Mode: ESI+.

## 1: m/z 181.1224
81.0706 ... 3 [C6H9+ (loss of C5H8O2)]
93.0704 ... 7 [C7H9+ (loss of C4H8O2)]
95.0861 ... 10 [C7H11+ (loss of C4H6O2)]
107.0860 ... 16 [C8H11+ (loss of C3H6O2)]
121.0651 ... 3 [C8H9O+ (loss of C3H8O)]
121.1015 ... 14 [C9H13+ (loss of C2H4O2)]
123.0811 ... 3 [C8H11O+ (loss of C3H6O)]
125.0598 ... 3 [C7H9O2+ (loss of C4H8)]
135.1170 ... 31 [C10H15+ (loss of CH2O2)]
139.0755 ... 7 [C8H11O2+ (loss of C3H6)]
145.1013 ... 9 [C11H13+ (loss of 2 H2O)]
157.9484 ... 4
163.1119 ... 23 [C11H15O+ (loss of H2O)]
181.1224 ... 100 [precursor]
ID: Dihydroactinidiolide, C11H16O2, [M+H]+, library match (level 2). SMILES CC1(C)CCCC2(C)OC(=O)C=C12. Belongs to Organoheterocyclic compounds > Benzofurans. RT = 422 s

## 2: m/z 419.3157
57.0706 ... 56 [C4H9+]
71.0862 ... 100 [C5H11+]
74.0971 ... 48
85.1018 ... 46 [C6H13+]
95.0862 ... 10 [C7H11+]
107.0857 ... 8 [C8H11+]
119.0854 ... 8 [C9H11+]
121.1015 ... 8 [C9H13+]
133.1018 ... 11 [C10H13+]
149.0235 ... 74 [C8H5O3+]
157.1009 ... 9 [C12H13+]
163.0756 ... 8 [C10H11O2+]
185.0962 ... 8 [C13H13O+]
267.1395 ... 8
ID: C26H43O4+; most likely C26H42O4 as [M+H]+. No structure assigned. Likely class: Benzene and substituted derivatives. RT = 434 s.
Structure candidates for C26H42O4 [M+H]+, most likely first: Diisononyl phthalate, CC(C)CCCCCCOC(=O)c1ccccc1C(=O)OCCCCCCC(C)C: 0.30; Bis(3,5,5-trimethylhexyl) phthalate, CC(CCOC(=O)c1ccccc1C(=O)OCCC(C)CC(C)(C)C)CC(C)(C)C: 0.06; CC(C)CCCCCCCOC(=O)c1ccccc1C(=O)OCCCCCC(C)C: 0.03; none of these: 0.61

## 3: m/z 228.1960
55.0550 ... 19 [C4H7+ (loss of C9H19NO2)]
67.0549 ... 38 [C5H7+ (loss of C8H19NO2)]
69.0705 ... 17 [C5H9+ (loss of C8H17NO2)]
81.0705 ... 47 [C6H9+ (loss of C7H17NO2)]
83.0861 ... 35 [C6H11+ (loss of C7H15NO2)]
93.0702 ... 10 [C7H9+ (loss of C6H17NO2)]
95.0860 ... 100 [C7H11+ (loss of C6H15NO2)]
97.1015 ... 23 [C7H13+ (loss of C6H13NO2)]
109.1016 ... 54 [C8H13+ (loss of C5H13NO2)]
119.0861 ... 12 [C9H11+ (loss of C4H15NO2)]
133.1013 ... 13 [C10H13+ (loss of C3H13NO2)]
175.1485 ... 30 [C13H19+ (loss of 2 H2O + NH3)]
193.1586 ... 13 [C13H21O+ (loss of H2O + NH3)]
218.1792 ... 10
ID: The ion is C13H26NO2+. RT = 440 s

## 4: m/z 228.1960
55.0549 ... 20 [C4H7+ (loss of C9H19NO2)]
67.0549 ... 33 [C5H7+ (loss of C8H19NO2)]
69.0705 ... 20 [C5H9+ (loss of C8H17NO2)]
81.0705 ... 44 [C6H9+ (loss of C7H17NO2)]
83.0861 ... 43 [C6H11+ (loss of C7H15NO2)]
93.0703 ... 12 [C7H9+ (loss of C6H17NO2)]
95.0860 ... 100 [C7H11+ (loss of C6H15NO2)]
97.1016 ... 23 [C7H13+ (loss of C6H13NO2)]
109.1015 ... 57 [C8H13+ (loss of C5H13NO2)]
119.0859 ... 12 [C9H11+ (loss of C4H15NO2)]
123.1168 ... 8 [C9H15+ (loss of C4H11NO2)]
133.1013 ... 14 [C10H13+ (loss of C3H13NO2)]
175.1483 ... 31 [C13H19+ (loss of 2 H2O + NH3)]
193.1586 ... 12 [C13H21O+ (loss of H2O + NH3)]
ID: The ion is C13H26NO2+. Likely class: Fatty Acyls. RT = 446 s

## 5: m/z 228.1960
55.0550 ... 21 [C4H7+ (loss of C9H19NO2)]
67.0549 ... 33 [C5H7+ (loss of C8H19NO2)]
69.0706 ... 23 [C5H9+ (loss of C8H17NO2)]
81.0705 ... 46 [C6H9+ (loss of C7H17NO2)]
83.0861 ... 41 [C6H11+ (loss of C7H15NO2)]
93.0703 ... 12 [C7H9+ (loss of C6H17NO2)]
95.0860 ... 100 [C7H11+ (loss of C6H15NO2)]
97.1017 ... 23 [C7H13+ (loss of C6H13NO2)]
107.0858 ... 7 [C8H11+ (loss of C5H15NO2)]
109.1015 ... 53 [C8H13+ (loss of C5H13NO2)]
119.0859 ... 10 [C9H11+ (loss of C4H15NO2)]
133.1015 ... 14 [C10H13+ (loss of C3H13NO2)]
175.1484 ... 31 [C13H19+ (loss of 2 H2O + NH3)]
193.1587 ... 11 [C13H21O+ (loss of H2O + NH3)]
ID: The ion is C13H26NO2+. Likely class: Fatty Acyls. RT = 457 s

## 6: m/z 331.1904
83.0498 ... 47 [C5H7O+]
107.0859 ... 25 [C8H11+]
109.0653 ... 34 [C7H9O+]
135.0808 ... 35 [C9H11O+ (loss of C11H16O3)]
137.0963 ... 24 [C9H13O+ (loss of C11H14O3)]
153.0909 ... 66 [C9H13O2+ (loss of C11H14O2)]
159.0806 ... 100 [C11H11O+ (loss of C9H16O3)]
161.0963 ... 30 [C11H13O+ (loss of C9H14O3)]
177.0905 ... 38
179.1060 ... 29
195.1010 ... 40
285.1852 ... 27 [C19H25O2+ (loss of CH2O2)]
313.1794 ... 43
331.1867 ... 26
ID: The ion is C20H27O4+. RT = 461 s

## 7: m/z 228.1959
55.0550 ... 19 [C4H7+ (loss of C9H19NO2)]
67.0549 ... 28 [C5H7+ (loss of C8H19NO2)]
69.0705 ... 31 [C5H9+ (loss of C8H17NO2)]
71.0499 ... 42 [C4H7O+ (loss of C9H19NO)]
81.0704 ... 63 [C6H9+ (loss of C7H17NO2)]
83.0862 ... 26 [C6H11+ (loss of C7H15NO2)]
95.0860 ... 83 [C7H11+ (loss of C6H15NO2)]
109.1016 ... 22 [C8H13+ (loss of C5H13NO2)]
119.0858 ... 20 [C9H11+ (loss of C4H15NO2)]
133.1015 ... 21 [C10H13+ (loss of C3H13NO2)]
161.1329 ... 23 [C12H17+ (loss of CH9NO2)]
196.1697 ... 30 [C12H22NO+ (loss of CH4O)]
211.1688 ... 17
228.1956 ... 100 [precursor]
ID: C13H26NO2+; most likely C13H25NO2 as [M+H]+. No structure assigned. RT = 470 s.
Structure candidates for C13H25NO2 [M+H]+, most likely first: methyl 12-aminododec-9-enoate, COC(=O)CCCCCCCC=CCCN: 0.11; 13-aminotridec-8-enoic acid, NCCCCC=CCCCCCCC(=O)O: 0.04; none of these: 0.85

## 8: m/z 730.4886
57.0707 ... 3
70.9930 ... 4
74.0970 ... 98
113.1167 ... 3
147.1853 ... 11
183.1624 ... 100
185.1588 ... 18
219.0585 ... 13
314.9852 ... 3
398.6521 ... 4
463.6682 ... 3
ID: No confident match or formula. RT = 474 s

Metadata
Source given for the study: environmental samples
Acquired on: Q Exactive HF
Preparation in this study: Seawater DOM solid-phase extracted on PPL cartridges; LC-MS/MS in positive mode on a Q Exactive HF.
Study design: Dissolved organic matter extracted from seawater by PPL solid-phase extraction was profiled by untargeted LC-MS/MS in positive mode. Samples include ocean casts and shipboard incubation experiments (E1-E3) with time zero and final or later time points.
Material: seawater dissolved organic matter
Extract: PPL solid-phase extraction
Setting: incubation experiment E2
Method: LC-MS/MS positive mode, Q Exactive HF
Dataset: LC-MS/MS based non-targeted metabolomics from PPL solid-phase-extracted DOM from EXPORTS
